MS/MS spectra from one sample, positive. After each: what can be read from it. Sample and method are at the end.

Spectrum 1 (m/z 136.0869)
* 65.039 / 0.037 C5H5+ loss of C2H5N3
* 66.034 / 0.116 C4H4N+ loss of C3H6N2
* 71.994 / 0.009
* 72.938 / 0.011
* 79.054 / 0.021 C6H7+ loss of CH3N3
* 91.054 / 0.039
* 93.045 / 0.298 C5H5N2+ loss of C2H5N
* 95.049 / 0.039
* 105.045 / 0.008
* 109.011 / 0.221
* 109.076 / 0.133 C6H9N2+ loss of HCN
* 118.921 / 0.010
* 119.035 / 0.035
* 130.981 / 0.010
* 136.087 / 1.000 C7H10N3+ (precursor)
What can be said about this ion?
The ion is C7H10N3+.

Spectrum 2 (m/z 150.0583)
* 56.050 / 1.000 C3H6N+ loss of C2H6O2S
* 61.011 / 0.904 C2H5S+ loss of C3H7NO2
* 74.024 / 0.109 C2H4NO2+ loss of C3H8S
* 74.060 / 0.082 C3H8NO+ loss of C2H4OS
* 80.945 / 0.280
* 84.045 / 0.032 C4H6NO+ loss of CH6OS
* 85.028 / 0.027 C4H5O2+ loss of CH7NS
* 87.026 / 0.135 C4H7S+ loss of CH5NO2
* 98.955 / 0.072
* 102.055 / 0.185 C4H8NO2+ loss of CH4S
* 104.053 / 0.687 C4H10NS+ loss of CH2O2
* 116.966 / 0.281
* 133.032 / 0.426 C5H9O2S+ loss of NH3
* 139.982 / 0.097
* 144.960 / 0.024
* 150.058 / 0.056 C5H12NO2S+ (precursor)
Identity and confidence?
C5H11NO2S, seen as [M+H]+. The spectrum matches Methionine, CSCCC(N)C(=O)O (MSI level 2). Belongs to Organic acids and derivatives / Carboxylic acids and derivatives. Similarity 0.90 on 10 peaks.

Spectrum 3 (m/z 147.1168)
* 55.055 / 0.086 C4H7+ loss of C7H8
* 56.942 / 0.078
* 64.927 / 0.360
* 65.039 / 0.022
* 67.054 / 0.128 C5H7+ loss of C6H8
* 72.937 / 0.059
* 78.950 / 0.281
* 79.054 / 0.200 C6H7+ loss of C5H8
* 81.070 / 0.076 C6H9+ loss of C5H6
* 90.948 / 0.033
* 91.054 / 0.893 C7H7+ loss of C4H8
* 93.070 / 0.025
* 95.050 / 0.077
* 96.960 / 0.048
* 103.054 / 0.073 C8H7+ loss of C3H8
* 105.045 / 0.035
* 105.070 / 0.963 C8H9+ loss of C3H6
* 106.904 / 0.141
* 113.964 / 0.053
* 114.971 / 0.513
* 117.070 / 0.107 C9H9+ loss of C2H6
* 117.958 / 0.058
* 119.085 / 1.000 C9H11+ loss of C2H4
* 123.964 / 0.398
* 137.987 / 0.129
* 147.117 / 0.351 C11H15+ (precursor)
What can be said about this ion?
The ion is C11H15+.

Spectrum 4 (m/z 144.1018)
* 55.018 / 0.031
* 57.935 / 0.057
* 58.065 / 1.000 C3H8N+ loss of C4H6O2
* 58.943 / 0.032
* 59.073 / 0.420
* 62.929 / 0.022
* 70.065 / 0.038
* 98.060 / 0.144 C5H8NO+ loss of C2H6O
* 116.972 / 0.222
* 117.979 / 0.051
* 130.981 / 0.059
* 144.102 / 0.250 C7H14NO2+ (precursor)
What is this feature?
The ion is C7H14NO2+.
Structure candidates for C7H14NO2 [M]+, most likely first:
5% 4-(trimethylammonio)but-2-enoate, C[N+](C)(C)CC=CC(=O)O
3% trimethyl-(2-oxooxolan-3-yl)azanium, C[N+](C)(C)C1CCOC1=O
3% trimethyl(2-methylprop-2-enoyloxy)azanium, C=C(C)C(=O)O[N+](C)(C)C
89% none of these

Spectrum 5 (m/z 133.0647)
* 73.047 / 0.065
* 77.039 / 0.077 C6H5+ loss of C3H4O
* 79.054 / 0.464 C6H7+ loss of C3H2O
* 91.054 / 0.078 C7H7+ loss of C2H2O
* 92.899 / 0.361
* 95.049 / 0.184 C6H7O+ loss of C3H2
* 98.124 / 0.060
* 103.054 / 0.163 C8H7+ loss of CH2O
* 105.045 / 0.076
* 105.070 / 1.000 C8H9+ loss of CO
* 110.911 / 0.061
* 116.972 / 0.062
* 123.080 / 0.080
* 133.065 / 0.280 C9H9O+ (precursor)
Best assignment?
The ion is C9H9O+. Likely class: Benzene and substituted derivatives.

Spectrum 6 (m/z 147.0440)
* 65.039 / 0.191 C5H5+ loss of C4H2O2
* 78.950 / 0.095
* 91.054 / 0.806 C7H7+ loss of C2O2
* 103.054 / 0.063 C8H7+ loss of CO2
* 114.971 / 0.142
* 119.049 / 1.000 C8H7O+ loss of CO
* 147.044 / 0.105 C9H7O2+ (precursor)
What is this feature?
The ion is C9H7O2+.

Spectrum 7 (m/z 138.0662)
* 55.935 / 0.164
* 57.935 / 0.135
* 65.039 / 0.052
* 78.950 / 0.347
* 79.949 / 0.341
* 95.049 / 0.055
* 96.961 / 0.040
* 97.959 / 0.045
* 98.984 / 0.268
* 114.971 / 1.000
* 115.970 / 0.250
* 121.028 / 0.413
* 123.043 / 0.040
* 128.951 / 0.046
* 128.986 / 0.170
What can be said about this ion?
Not annotated.

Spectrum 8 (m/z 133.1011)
* 52.047 / 0.085
* 79.054 / 0.107 C6H7+ loss of C4H6
* 91.054 / 0.496 C7H7+ loss of C3H6
* 92.900 / 0.243
* 93.883 / 0.072
* 95.049 / 0.077
* 105.070 / 1.000 C8H9+ loss of C2H4
* 117.073 / 0.085
* 133.101 / 0.118 C10H13+ (precursor)
Best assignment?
The ion is C10H13+.

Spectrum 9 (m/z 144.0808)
* 62.929 / 0.087
* 70.042 / 0.115
* 91.054 / 0.081 C7H7+ loss of C3H3N
* 115.054 / 0.278 C9H7+ loss of CH3N
* 116.972 / 0.028
* 117.070 / 0.225 C9H9+ loss of HCN
* 121.966 / 0.045
* 144.081 / 1.000 C10H10N+ (precursor)
Best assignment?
The ion is C10H10N+.

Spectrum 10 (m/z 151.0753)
* 55.018 / 0.189 C3H3O+ loss of C6H8O
* 55.055 / 0.055 C4H7+ loss of C5H4O2
* 67.054 / 0.502 C5H7+ loss of C4H4O2
* 68.943 / 0.112
* 68.966 / 0.590
* 79.054 / 0.513 C6H7+ loss of C3H4O2
* 80.945 / 0.173
* 81.034 / 1.000 C5H5O+ loss of C4H6O
* 81.070 / 0.648 C6H9+ loss of C3H2O2
* 82.942 / 0.104
* 91.054 / 0.297 C7H7+ loss of C2H4O2
* 93.070 / 0.207 C7H9+ loss of C2H2O2
* 95.049 / 0.214 C6H7O+ loss of C3H4O
* 95.086 / 0.648 C7H11+ loss of C2O2
* 103.054 / 0.092 C8H7+ loss of CH4O2
* 105.045 / 0.047
* 105.070 / 0.475 C8H9+ loss of CH2O2
* 107.049 / 0.126 C7H7O+ loss of C2H4O
* 107.085 / 0.183 C8H11+ loss of CO2
* 107.960 / 0.349
* 109.065 / 0.256 C7H9O+ loss of C2H2O
* 109.101 / 0.282
* 117.966 / 0.214
* 118.963 / 0.174
* 123.080 / 0.150 C8H11O+ loss of CO
* 133.064 / 0.126 C9H9O+ loss of H2O
* 133.101 / 0.194
* 151.075 / 0.423 C9H11O2+ (precursor)
What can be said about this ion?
The ion is C9H11O2+.

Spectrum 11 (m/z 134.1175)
* 58.065 / 0.023
* 79.054 / 0.039
* 86.097 / 1.000 C5H12N+ loss of CH4O2
* 134.118 / 0.102 C6H16NO2+ (precursor)
Identity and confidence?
The ion is C6H16NO2+. Likely class: Organonitrogen compounds.

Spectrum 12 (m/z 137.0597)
* 55.935 / 0.236
* 65.039 / 0.136 C5H5+ loss of C3H4O2
* 67.054 / 0.360 C5H7+ loss of C3H2O2
* 70.896 / 0.177
* 78.950 / 0.284
* 79.054 / 0.450 C6H7+ loss of C2H2O2
* 81.070 / 1.000 C6H9+ loss of C2O2
* 91.054 / 0.548 C7H7+ loss of CH2O2
* 93.057 / 0.080
* 95.049 / 0.088 C6H7O+ loss of C2H2O
* 96.961 / 0.071
* 109.065 / 0.655 C7H9O+ loss of CO
* 114.971 / 0.773
* 116.966 / 0.057
* 119.049 / 0.050 C8H7O+ loss of H2O
* 120.080 / 0.050
* 121.089 / 0.062
* 132.959 / 0.065
Annotation?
The ion is C8H9O2+.
Structure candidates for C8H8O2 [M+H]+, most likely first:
13% Phenylacetic acid, O=C(O)Cc1ccccc1
3% 5-[(E)-but-2-enylidene]furan-2-one, CC=CC=C1C=CC(=O)O1
84% none of these

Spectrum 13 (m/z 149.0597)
* 65.039 / 1.000 C5H5+ loss of C4H4O2
* 72.937 / 0.059
* 77.039 / 0.072 C6H5+ loss of C3H4O2
* 80.945 / 0.222
* 93.034 / 0.122 C6H5O+ loss of C3H4O
* 93.070 / 0.031
* 95.049 / 0.200 C6H7O+ loss of C3H2O
* 98.956 / 0.041
* 105.034 / 0.980 C7H5O+ loss of C2H4O
* 105.044 / 0.143
* 105.963 / 0.097
* 108.904 / 0.112
* 111.044 / 0.135 C6H7O2+ loss of C3H2
* 113.964 / 0.031
* 116.966 / 0.326
* 121.028 / 0.575 C7H5O2+ loss of C2H4
* 121.039 / 0.318
* 139.982 / 0.089
* 149.060 / 0.252 C9H9O2+ (precursor)
Best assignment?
The ion is C9H9O2+.
Structure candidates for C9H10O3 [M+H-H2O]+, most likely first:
36% Ethyl salicylate, CCOC(=O)c1ccccc1O
3% 2-Ethoxybenzoic acid, CCOc1ccccc1C(=O)O
61% none of these

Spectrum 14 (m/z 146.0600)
* 55.935 / 0.055
* 72.937 / 0.040
* 90.947 / 0.035
* 91.054 / 0.453 C7H7+ loss of C2HNO
* 117.057 / 0.094
* 118.065 / 1.000 C8H8N+ loss of CO
* 146.060 / 0.133 C9H8NO+ (precursor)
Which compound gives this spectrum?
The ion is C9H8NO+.

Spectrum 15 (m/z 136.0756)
* 65.039 / 0.062 C5H5+ loss of C3H5NO
* 91.054 / 1.000 C7H7+ loss of CH3NO
* 107.049 / 0.076 C7H7O+ loss of CH3N
* 109.011 / 0.067
* 109.065 / 0.023
* 118.065 / 0.024
* 119.049 / 0.170 C8H7O+ loss of NH3
* 136.076 / 0.117 C8H10NO+ (precursor)
Which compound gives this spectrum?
The ion is C8H10NO+.

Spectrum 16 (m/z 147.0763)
* 56.050 / 0.046 C3H6N+ loss of C2H5NO3
* 56.928 / 0.025
* 57.075 / 0.023
* 70.038 / 0.157
* 70.046 / 0.155
* 75.008 / 0.022
* 84.044 / 1.000 C4H6NO+ loss of CH5NO2
* 102.055 / 0.022
* 130.050 / 0.086 C5H8NO3+ loss of NH3
Best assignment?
C5H10N2O3, seen as [M+H]+; assigned to Glutamine, NC(=O)CCC(N)C(=O)O.
Structure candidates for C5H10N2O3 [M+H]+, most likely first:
90% Glutamine, NC(=O)CCC(N)C(=O)O
10% none of these

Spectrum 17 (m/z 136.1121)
* 69.965 / 0.029
* 79.054 / 0.037 C6H7+ loss of C3H7N
* 107.073 / 0.019
* 109.011 / 0.048
* 116.966 / 0.020
* 120.081 / 0.038 C8H10N+ loss of CH4
* 121.089 / 0.840 C8H11N+•
* 130.982 / 0.029
* 136.112 / 1.000 C9H14N+ (precursor)
Which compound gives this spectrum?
The ion is C9H14N+.

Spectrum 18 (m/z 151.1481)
* 55.054 / 0.114 C4H7+ loss of C7H12
* 57.070 / 0.258 C4H9+ loss of C7H10
* 65.039 / 0.092 C5H5+ loss of C6H14
* 67.054 / 0.739 C5H7+ loss of C6H12
* 69.070 / 0.100 C5H9+ loss of C6H10
* 79.054 / 0.275 C6H7+ loss of C5H12
* 80.945 / 0.096
* 81.034 / 0.140
* 81.070 / 0.742 C6H9+ loss of C5H10
* 81.945 / 0.205
* 82.942 / 0.289
* 91.054 / 0.195
* 93.070 / 0.183 C7H9+ loss of C4H10
* 95.049 / 0.201
* 95.085 / 1.000 C7H11+ loss of C4H8
* 105.070 / 0.226
* 107.085 / 0.189 C8H11+ loss of C3H8
* 107.960 / 0.377
* 109.065 / 0.148
* 109.101 / 0.902 C8H13+ loss of C3H6
* 116.966 / 0.176
* 117.966 / 0.272
* 118.963 / 0.428
* 123.080 / 0.116
* 123.117 / 0.070 C9H15+ loss of C2H4
* 133.101 / 0.098
* 141.980 / 0.093
* 151.148 / 0.489 C11H19+ (precursor)
Identity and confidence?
The ion is C11H19+.

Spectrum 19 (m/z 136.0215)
* 55.935 / 0.018
* 65.039 / 0.062 C5H5+ loss of C2HNS
* 68.956 / 0.006
* 69.019 / 0.008
* 69.960 / 0.007
* 77.039 / 0.008
* 94.900 / 0.022
* 95.049 / 0.040
* 105.045 / 0.021
* 109.011 / 0.277 C6H5S+ loss of HCN
* 136.022 / 1.000 C7H6NS+ (precursor)
What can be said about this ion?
The ion is C7H6NS+. Likely class: Benzothiazoles.

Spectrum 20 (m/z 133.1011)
* 79.054 / 0.301 C6H7+ loss of C4H6
* 83.978 / 0.078
* 91.054 / 0.522 C7H7+ loss of C3H6
* 92.900 / 0.444
* 95.049 / 0.101
* 103.054 / 0.100 C8H7+ loss of C2H6
* 105.070 / 1.000 C8H9+ loss of C2H4
* 133.101 / 0.258 C10H13+ (precursor)
What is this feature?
The ion is C10H13+.

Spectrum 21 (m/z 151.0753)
* 55.018 / 0.076 C3H3O+ loss of C6H8O
* 55.054 / 0.085 C4H7+ loss of C5H4O2
* 65.039 / 0.046 C5H5+ loss of C4H6O2
* 67.054 / 0.536 C5H7+ loss of C4H4O2
* 79.054 / 0.172 C6H7+ loss of C3H4O2
* 80.945 / 0.161
* 81.070 / 0.224 C6H9+ loss of C3H2O2
* 81.945 / 0.234
* 82.942 / 0.240
* 91.054 / 0.067 C7H7+ loss of C2H4O2
* 93.070 / 0.170 C7H9+ loss of C2H2O2
* 95.049 / 0.182 C6H7O+ loss of C3H4O
* 95.086 / 0.664 C7H11+ loss of C2O2
* 98.955 / 0.044
* 99.956 / 0.117
* 105.070 / 0.258 C8H9+ loss of CH2O2
* 107.085 / 0.044 C8H11+ loss of CO2
* 109.065 / 0.089 C7H9O+ loss of C2H2O
* 116.966 / 0.219
* 117.966 / 0.385
* 118.963 / 0.374
* 123.080 / 1.000 C8H11O+ loss of CO
* 128.986 / 0.082
* 133.065 / 0.091 C9H9O+ loss of H2O
* 140.982 / 0.115
* 141.091 / 0.185
* 141.979 / 0.112
* 151.075 / 0.234 C9H11O2+ (precursor)
What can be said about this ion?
The ion is C9H11O2+.
Structure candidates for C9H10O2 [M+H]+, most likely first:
25% 2-Ethyl-4-(2-furanyl)-2-propenal, CCC(C=O)=Cc1ccco1
7% 3-methylidene-4,5,6,7-tetrahydro-2-benzofuran-1-one, C=C1OC(=O)C2=C1CCCC2
4% 5-methyl-1,3-dihydro-2-benzofuran-4-ol, Cc1ccc2c(c1O)COC2
64% none of these

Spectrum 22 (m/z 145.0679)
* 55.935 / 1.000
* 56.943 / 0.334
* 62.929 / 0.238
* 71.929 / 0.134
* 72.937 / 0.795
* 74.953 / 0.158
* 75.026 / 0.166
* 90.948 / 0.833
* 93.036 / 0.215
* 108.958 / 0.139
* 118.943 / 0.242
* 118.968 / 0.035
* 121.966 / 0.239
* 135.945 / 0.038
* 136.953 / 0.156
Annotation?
No confident match or formula.
